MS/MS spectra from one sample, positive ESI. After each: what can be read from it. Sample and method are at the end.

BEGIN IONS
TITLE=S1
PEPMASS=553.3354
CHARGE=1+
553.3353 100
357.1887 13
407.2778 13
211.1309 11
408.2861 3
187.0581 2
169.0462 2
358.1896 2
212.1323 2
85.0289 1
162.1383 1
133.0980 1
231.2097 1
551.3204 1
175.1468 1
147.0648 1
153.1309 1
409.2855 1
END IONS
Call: C28H50NaO9+; most likely C28H50O9 as [M+Na]+. No structure assigned. Class: Fatty Acyls. (p = 0.99). Elutes at 6.7 min.
Candidates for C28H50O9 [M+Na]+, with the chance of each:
- CCCCCCC=CCC(CC(=O)OC(CCCCCCC)CC(=O)O)OC1OC(C)C(O)C(O)C1O, p=0.12
- CCCCCCCC=CC(CC(=O)O)OC(=O)CC(CCCCCCC)OC1OC(C)C(O)C(O)C1O (in silico), p=0.11
- other, p=0.77
Fragment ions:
- 85.0289: C4H5O2+
- 147.0648: C6H11O4+
- 169.0462: C6H10NaO4+
- 187.0581: C6H12NaO5+
- 211.1309: C10H20NaO3+
- 231.2097: C17H27+
- 357.1887: C16H30NaO7+ (C12H20O2 lost)
- 407.2778: C24H39O5+ (C4H11NaO4 lost)
- 408.2861: C24H40O5+•
- 553.3353: precursor

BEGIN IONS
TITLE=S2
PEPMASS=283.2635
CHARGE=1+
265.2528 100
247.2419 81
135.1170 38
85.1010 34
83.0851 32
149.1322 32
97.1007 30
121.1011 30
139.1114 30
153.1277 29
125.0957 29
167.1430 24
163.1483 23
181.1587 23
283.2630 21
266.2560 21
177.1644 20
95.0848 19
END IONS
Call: Ion formula C18H35O2+; adduct and structure open. (p = 1.00). Elutes at 6.6 min.
Fragment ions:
- 83.0851: C6H11+
- 85.1010: C6H13+ (C12H22O2 lost)
- 95.0848: C7H11+ (C11H24O2 lost)
- 97.1007: C7H13+ (C11H22O2 lost)
- 121.1011: C9H13+ (C9H22O2 lost)
- 125.0957: C8H13O+ (C10H22O lost)
- 135.1170: C10H15+ (C8H20O2 lost)
- 139.1114: C9H15O+ (C9H20O lost)
- 149.1322: C11H17+ (C7H18O2 lost)
- 153.1277: C10H17O+ (C8H18O lost)
- 167.1430: C11H19O+ (C7H16O lost)
- 181.1587: C12H21O+ (C6H14O lost)
- 247.2419: C18H31+ (2 H2O lost)
- 265.2528: C18H33O+ (H2O lost)
- 283.2630: precursor

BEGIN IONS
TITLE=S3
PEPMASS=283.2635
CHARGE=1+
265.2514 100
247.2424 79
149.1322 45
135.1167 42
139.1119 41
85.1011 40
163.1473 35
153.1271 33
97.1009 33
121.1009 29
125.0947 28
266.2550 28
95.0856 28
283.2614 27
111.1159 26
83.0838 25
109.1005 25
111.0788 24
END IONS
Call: Ion formula C18H35O2+; adduct and structure open. (p = 1.00). Elutes at 6.5 min.
Fragment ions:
- 85.1011: C6H13+ (C12H22O2 lost)
- 95.0856: C7H11+ (C11H24O2 lost)
- 97.1009: C7H13+ (C11H22O2 lost)
- 109.1005: C8H13+ (C10H22O2 lost)
- 111.1159: C8H15+ (C10H20O2 lost)
- 121.1009: C9H13+ (C9H22O2 lost)
- 135.1167: C10H15+ (C8H20O2 lost)
- 139.1119: C9H15O+ (C9H20O lost)
- 149.1322: C11H17+ (C7H18O2 lost)
- 153.1271: C10H17O+ (C8H18O lost)
- 247.2424: C18H31+ (2 H2O lost)
- 265.2514: C18H33O+ (H2O lost)
- 283.2614: precursor

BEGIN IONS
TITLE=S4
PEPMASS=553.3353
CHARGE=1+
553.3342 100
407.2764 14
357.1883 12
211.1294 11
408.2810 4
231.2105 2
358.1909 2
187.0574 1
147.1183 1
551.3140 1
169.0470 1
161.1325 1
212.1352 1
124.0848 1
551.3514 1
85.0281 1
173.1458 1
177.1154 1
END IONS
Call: C28H50NaO9+; most likely C28H50O9 as [M+Na]+. No structure assigned. Class: Fatty Acyls. (p = 0.98). Elutes at 6.8 min.
Candidates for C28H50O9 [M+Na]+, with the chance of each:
- CCCCCCC=CCC(CC(=O)OC(CCCCCCC)CC(=O)O)OC1OC(C)C(O)C(O)C1O, p=0.12
- CCCCCCCC=CC(CC(=O)O)OC(=O)CC(CCCCCCC)OC1OC(C)C(O)C(O)C1O (in silico), p=0.11
- other, p=0.77
Fragment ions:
- 85.0281: C4H5O2+
- 161.1325: C12H17+
- 169.0470: C6H10NaO4+
- 187.0574: C6H12NaO5+
- 211.1294: C10H20NaO3+
- 231.2105: C17H27+
- 357.1883: C16H30NaO7+ (C12H20O2 lost)
- 407.2764: C22H40NaO5+ (C6H10O4 lost)
- 553.3342: precursor

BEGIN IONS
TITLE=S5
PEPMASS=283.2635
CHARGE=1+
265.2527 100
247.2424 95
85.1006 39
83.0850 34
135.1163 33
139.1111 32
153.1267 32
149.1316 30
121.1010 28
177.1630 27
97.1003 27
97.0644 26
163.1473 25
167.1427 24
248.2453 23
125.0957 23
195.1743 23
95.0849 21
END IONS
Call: Ion formula C18H35O2+; adduct and structure open. (p = 1.00). Elutes at 6.6 min.
Fragment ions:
- 83.0850: C6H11+
- 85.1006: C6H13+ (C12H22O2 lost)
- 95.0849: C7H11+ (C11H24O2 lost)
- 97.0644: C6H9O+ (C12H26O lost)
- 97.1003: C7H13+ (C11H22O2 lost)
- 121.1010: C9H13+ (C9H22O2 lost)
- 125.0957: C8H13O+ (C10H22O lost)
- 135.1163: C10H15+ (C8H20O2 lost)
- 139.1111: C9H15O+ (C9H20O lost)
- 149.1316: C11H17+ (C7H18O2 lost)
- 153.1267: C10H17O+ (C8H18O lost)
- 167.1427: C11H19O+ (C7H16O lost)
- 195.1743: C13H23O+ (C5H12O lost)
- 247.2424: C18H31+ (2 H2O lost)
- 265.2527: C18H33O+ (H2O lost)

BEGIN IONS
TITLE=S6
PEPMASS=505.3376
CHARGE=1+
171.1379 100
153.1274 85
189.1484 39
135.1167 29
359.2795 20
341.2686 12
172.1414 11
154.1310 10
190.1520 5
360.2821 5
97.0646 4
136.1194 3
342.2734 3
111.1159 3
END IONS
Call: [M+H]+ of Rha-C10-C10 (C26H48O9); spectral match. CCCCCCCC(CC(=O)O)OC(=O)CC(CCCCCCC)OC1OC(C)C(O)C(O)C1O Regioisomers cannot be ruled out by MS2. Elutes at 6.4 min.
Fragment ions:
- 97.0646: C6H9O+
- 111.1159: C8H15+
- 135.1167: C10H15+
- 153.1274: C10H17O+
- 171.1379: C10H19O2+
- 189.1484: C10H21O3+
- 341.2686: C20H37O4+ (C6H12O5 lost)
- 359.2795: C20H39O5+ (C6H10O4 lost)

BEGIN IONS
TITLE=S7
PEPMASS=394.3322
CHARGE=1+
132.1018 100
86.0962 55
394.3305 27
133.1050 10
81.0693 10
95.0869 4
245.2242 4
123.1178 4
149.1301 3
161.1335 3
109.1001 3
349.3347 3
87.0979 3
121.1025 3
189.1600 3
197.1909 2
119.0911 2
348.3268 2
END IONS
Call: Lipid FA 18:2 amide of leucine (C24H43NO3, [M+H]+), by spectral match. Double-bond position and branching are not determined. Elutes at 7.3 min.
Fragment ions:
- 81.0693: C6H9+
- 86.0962: C5H12N+
- 132.1018: C6H14NO2+
- 348.3268: C23H42NO+ (CH2O2 lost)
- 394.3305: precursor

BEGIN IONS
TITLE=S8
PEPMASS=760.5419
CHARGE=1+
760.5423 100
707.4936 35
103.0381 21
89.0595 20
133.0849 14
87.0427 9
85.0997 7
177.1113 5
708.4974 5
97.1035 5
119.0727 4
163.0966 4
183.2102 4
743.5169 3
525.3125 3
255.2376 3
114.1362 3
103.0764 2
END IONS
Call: C37H78NO14+; most likely C37H74O14 as [M+NH4]+. No structure assigned. (p = 0.93). Elutes at 6.9 min.
Candidates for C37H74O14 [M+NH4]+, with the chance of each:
- CCCCCCCCCCCCCOCCOCCOCCOCCOCCOCCOCCOCCOCCOCCOCCOCC(=O)O, p=0.49
- other, p=0.51
Fragment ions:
- 89.0595: C4H9O2+
- 103.0381: C4H7O3+
- 133.0849: C6H13O3+
- 163.0966: C7H15O4+
- 177.1113: C8H17O4+
- 183.2102: C13H27+
- 707.4936: C37H71O12+ (2 H2O + NH3 lost)
- 743.5169: C37H75O14+ (NH3 lost)
- 760.5423: precursor

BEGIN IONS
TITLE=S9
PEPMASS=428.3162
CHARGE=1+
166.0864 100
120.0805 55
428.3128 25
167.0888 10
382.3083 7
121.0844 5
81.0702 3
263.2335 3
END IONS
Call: Lipid FA 18:2 amide of phenylalanine (C27H41NO3, [M+H]+), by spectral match. Elutes at 7.3 min.
Fragment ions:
- 81.0702: C6H9+
- 120.0805: C8H10N+
- 166.0864: C9H12NO2+
- 428.3128: precursor

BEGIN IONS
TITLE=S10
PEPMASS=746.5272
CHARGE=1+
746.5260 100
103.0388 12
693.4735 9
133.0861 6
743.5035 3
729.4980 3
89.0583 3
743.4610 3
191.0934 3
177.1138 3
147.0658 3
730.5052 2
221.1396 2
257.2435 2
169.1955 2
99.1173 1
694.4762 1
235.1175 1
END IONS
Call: Ion formula C36H76NO14+; adduct and structure open. Class: Carboxylic acids and derivatives. (p = 0.97). Elutes at 6.6 min.
Fragment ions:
- 99.1173: C7H15+
- 103.0388: C4H7O3+
- 133.0861: C6H13O3+
- 147.0658: C6H11O4+
- 169.1955: C12H25+
- 177.1138: C11H15NO+•
- 191.0934: C11H13NO2+•
- 235.1175: C10H19O6+
- 729.4980: C36H73O14+ (NH3 lost)
- 746.5260: precursor

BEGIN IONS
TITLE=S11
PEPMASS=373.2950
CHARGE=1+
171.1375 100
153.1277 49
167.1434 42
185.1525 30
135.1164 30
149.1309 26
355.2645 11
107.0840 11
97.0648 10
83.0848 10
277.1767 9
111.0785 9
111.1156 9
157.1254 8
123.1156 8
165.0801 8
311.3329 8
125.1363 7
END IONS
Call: Ion formula C21H41O5+; adduct and structure open. (p = 0.98). Elutes at 6.7 min.
Fragment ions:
- 83.0848: C6H11+
- 97.0648: C6H9O+
- 135.1164: C10H15+
- 153.1277: C10H17O+
- 167.1434: C11H19O+
- 171.1375: C10H19O2+
- 185.1525: C11H21O2+ (C10H20O3 lost)

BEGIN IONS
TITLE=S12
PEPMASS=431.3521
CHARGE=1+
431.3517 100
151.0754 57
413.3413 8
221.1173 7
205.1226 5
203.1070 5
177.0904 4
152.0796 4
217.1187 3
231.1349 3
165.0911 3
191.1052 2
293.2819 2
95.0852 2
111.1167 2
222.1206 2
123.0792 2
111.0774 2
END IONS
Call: Ion formula C28H47O3+; adduct and structure open. (p = 1.00). Elutes at 6.8 min.
Fragment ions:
- 95.0852: C7H11+
- 151.0754: C9H11O2+
- 165.0911: C10H13O2+
- 177.0904: C11H13O2+
- 203.1070: C13H15O2+
- 205.1226: C13H17O2+
- 221.1173: C13H17O3+
- 413.3413: C28H45O2+ (H2O lost)
- 431.3517: precursor

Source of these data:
Organism: Homo sapiens
Instrument: maXis
Study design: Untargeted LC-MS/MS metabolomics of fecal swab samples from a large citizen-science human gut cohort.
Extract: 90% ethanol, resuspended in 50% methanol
Clinical group: unhealthy (not otherwise specified)
Material: feces
Study: AmericanGut3K dataset
Tags: Fecal
